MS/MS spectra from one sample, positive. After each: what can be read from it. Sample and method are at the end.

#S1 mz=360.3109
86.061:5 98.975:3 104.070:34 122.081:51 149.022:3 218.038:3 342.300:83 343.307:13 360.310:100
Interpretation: C20H42NO4+; most likely C20H41NO4 as [M+H]+. No structure assigned. Retention time: 335 s.
Candidates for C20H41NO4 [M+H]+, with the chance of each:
43% [2-amino-3-hydroxy-2-(hydroxymethyl)propyl] hexadecanoate, CCCCCCCCCCCCCCCC(=O)OCC(N)(CO)CO
27% [bis(2-hydroxyethyl)amino] hexadecanoate, CCCCCCCCCCCCCCCC(=O)ON(CCO)CCO
30% none of these
Peak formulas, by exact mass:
86.061 C4H8NO+
104.070 C4H10NO2+
122.081 C4H12NO3+
342.300 C20H40NO3+ (H2O lost)
360.310 C20H42NO4+ (precursor)

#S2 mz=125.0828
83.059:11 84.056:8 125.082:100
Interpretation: Composition C5H9N4+; not identified further. Retention time: 598 s.
Peak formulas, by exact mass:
83.059 C4H7N2+ (CH2N2 lost)
84.056 C3H6N3+ (C2H3N lost)
125.082 C5H9N4+ (precursor)

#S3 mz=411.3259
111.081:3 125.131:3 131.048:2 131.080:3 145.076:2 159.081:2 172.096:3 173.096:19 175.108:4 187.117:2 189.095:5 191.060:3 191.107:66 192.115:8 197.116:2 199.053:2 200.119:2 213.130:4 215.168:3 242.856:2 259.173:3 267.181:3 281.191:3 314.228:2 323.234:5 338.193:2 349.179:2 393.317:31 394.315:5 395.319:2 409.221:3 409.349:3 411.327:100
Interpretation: Composition C28H43O2+; not identified further. Retention time: 415 s.
Candidates, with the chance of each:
19% Ergosterol peroxide, CC(C)C(C)C=CC(C)C1CCC2C1(C)CCC1C23C=CC2(CC(O)CCC12C)OO3 as [M+H-H2O]+
8% 3beta,5alpha-dihydroxyergosta-7,22-dien-6-one, CC(C)C(C)C=CC(C)C1CCC2C3=CC(=O)C4(O)CC(O)CCC4(C)C3CCC21C as [M+H-H2O]+
6% cyathisterone, CC(C)C(C)C=CC(C)C1CCC2C3=CC(=O)C4CC(=O)CCC4(C)C3CCC21C as [M+H]+
5% (6alpha,22E)-6-Hydroxy-4,7,22-ergostatrien-3-one, CC(C)C(C)C=CC(C)C1CCC2C3=CC(O)C4=CC(=O)CCC4(C)C3CCC21C as [M+H]+
62% none of these
Peak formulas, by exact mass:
111.081 C7H11O+
173.096 C12H13O+
191.107 C12H15O2+
192.115 C12H16O2+•
281.191 C20H25O+
393.317 C28H41O+ (H2O lost)
411.327 C28H43O2+ (precursor)

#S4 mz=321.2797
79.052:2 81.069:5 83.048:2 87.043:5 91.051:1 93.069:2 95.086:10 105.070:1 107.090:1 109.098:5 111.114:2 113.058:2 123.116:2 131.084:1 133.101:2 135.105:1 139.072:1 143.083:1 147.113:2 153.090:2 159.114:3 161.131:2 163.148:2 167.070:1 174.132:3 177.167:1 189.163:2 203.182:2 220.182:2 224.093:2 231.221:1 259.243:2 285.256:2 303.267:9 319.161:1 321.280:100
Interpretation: C21H37O2+; most likely C21H36O2 as [M+H]+. No structure assigned. Retention time: 351 s.
Candidates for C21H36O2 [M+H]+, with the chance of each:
28% pregnanediol, CC(O)C1CCC2C3CCC4CC(O)CCC4(C)C3CCC12C
7% 4-hexadec-7-enyl-2-methyl-2H-furan-5-one, CCCCCCCCC=CCCCCCCC1=CC(C)OC1=O
4% 1-hydroxyhenicosa-2,5,12-trien-4-one, CCCCCCCCC=CCCCCCC=CC(=O)C=CCO
61% none of these
Peak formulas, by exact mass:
81.069 C6H9+
87.043 C4H7O2+
93.069 C7H9+
95.086 C7H11+
105.070 C8H9+
123.116 C9H15+
133.101 C10H13+
153.090 C9H13O2+
163.148 C12H19+
189.163 C14H21+
220.182 C15H24O+•
259.243 C19H31+ (C2H6O2 lost)
285.256 C21H33+ (2 H2O lost)
303.267 C21H35O+ (H2O lost)
321.280 C21H37O2+ (precursor)

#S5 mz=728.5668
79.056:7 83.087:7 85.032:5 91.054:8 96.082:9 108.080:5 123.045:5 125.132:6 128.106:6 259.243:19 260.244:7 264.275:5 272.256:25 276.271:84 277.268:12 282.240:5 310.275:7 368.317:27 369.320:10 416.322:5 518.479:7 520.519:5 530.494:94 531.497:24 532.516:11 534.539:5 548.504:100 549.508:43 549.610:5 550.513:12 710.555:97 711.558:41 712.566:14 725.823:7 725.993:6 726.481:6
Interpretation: [M+H]+ of HexCer 35:2;O3, C41H77NO9. Retention time: 496 s.
Peak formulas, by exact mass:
91.054 C7H7+
108.080 C7H10N+
123.045 C7H7O2+
125.132 C9H17+
128.106 C7H14NO+
259.243 C19H31+
272.256 C16H34NO2+
310.275 C19H36NO2+
368.317 C22H42NO3+
518.479 C30H64NO5+
530.494 C35H64NO2+
548.504 C35H66NO3+
710.555 C41H76NO8+ (H2O lost)

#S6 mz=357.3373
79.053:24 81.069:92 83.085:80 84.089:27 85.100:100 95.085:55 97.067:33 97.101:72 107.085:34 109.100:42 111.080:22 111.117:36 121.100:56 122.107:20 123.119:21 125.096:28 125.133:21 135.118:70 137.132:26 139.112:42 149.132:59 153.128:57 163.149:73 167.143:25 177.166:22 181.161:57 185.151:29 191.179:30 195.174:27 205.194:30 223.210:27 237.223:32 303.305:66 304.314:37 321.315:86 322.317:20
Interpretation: C22H45O3+; most likely C22H44O3 as [M+H]+. No structure assigned. Class: Fatty Acyls. Retention time: 410 s.
Candidates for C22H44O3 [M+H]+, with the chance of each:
31% 22-hydroxydocosanoate, O=C(O)CCCCCCCCCCCCCCCCCCCCCO
3% 9-hydroxydocosanoic acid, CCCCCCCCCCCCCC(O)CCCCCCCC(=O)O
66% none of these
Peak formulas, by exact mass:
79.053 C6H7+
83.085 C6H11+
85.100 C6H13+
95.085 C7H11+
97.101 C7H13+
107.085 C8H11+
109.100 C8H13+
111.080 C7H11O+
111.117 C8H15+
121.100 C9H13+
125.096 C8H13O+
125.133 C9H17+
137.132 C10H17+
139.112 C9H15O+
149.132 C11H17+
163.149 C12H19+
167.143 C11H19O+
191.179 C14H23+
195.174 C13H23O+
303.305 C22H39+ (3 H2O lost)
321.315 C22H41O+ (2 H2O lost)

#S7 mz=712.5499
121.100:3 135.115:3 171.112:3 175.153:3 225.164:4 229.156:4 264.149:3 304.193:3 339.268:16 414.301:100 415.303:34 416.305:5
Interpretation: C44H74NO6+; most likely C44H73NO6 as [M+H]+. No structure assigned. Retention time: 524 s.
Candidates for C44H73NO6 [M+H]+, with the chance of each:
48% CCCCCC=CCC=CCCCCCCCC(=O)OC1CCC2(C)C(CCC3C2CC(O)C2(C)C(C(C)CCC(=O)NCC(=O)O)CCC32)C1
52% none of these
Peak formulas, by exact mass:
339.268 C24H35O+
414.301 C26H40NO3+

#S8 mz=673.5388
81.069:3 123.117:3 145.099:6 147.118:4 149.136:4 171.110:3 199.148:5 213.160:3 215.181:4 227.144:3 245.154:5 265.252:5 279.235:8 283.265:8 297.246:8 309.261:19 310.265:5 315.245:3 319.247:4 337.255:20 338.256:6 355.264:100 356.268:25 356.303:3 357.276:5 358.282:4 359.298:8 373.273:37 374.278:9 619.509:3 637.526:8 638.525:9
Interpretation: C42H73O6+; most likely C42H72O6 as [M+H]+. No structure assigned. Retention time: 492 s.
Candidates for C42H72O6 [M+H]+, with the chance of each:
9% CCCCCCC(O)CCCCCCCCCCC(=O)OC1CCC2(C)C(CCC3C2CC(=O)C2(C)C(C(C)CCC(=O)O)CCC32)C1 (in silico)
7% CCCCCCCCC=CCCCCCCCC(=O)OC1CCC2(C)C(C1)CC(O)C1C2CC(O)C2(C)C(C(C)CCC(=O)O)CCC12
84% none of these
Peak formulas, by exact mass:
199.148 C15H19+
245.154 C16H21O2+
265.252 C18H33O+
355.264 C24H35O2+
357.276 C24H37O2+
373.273 C24H37O3+
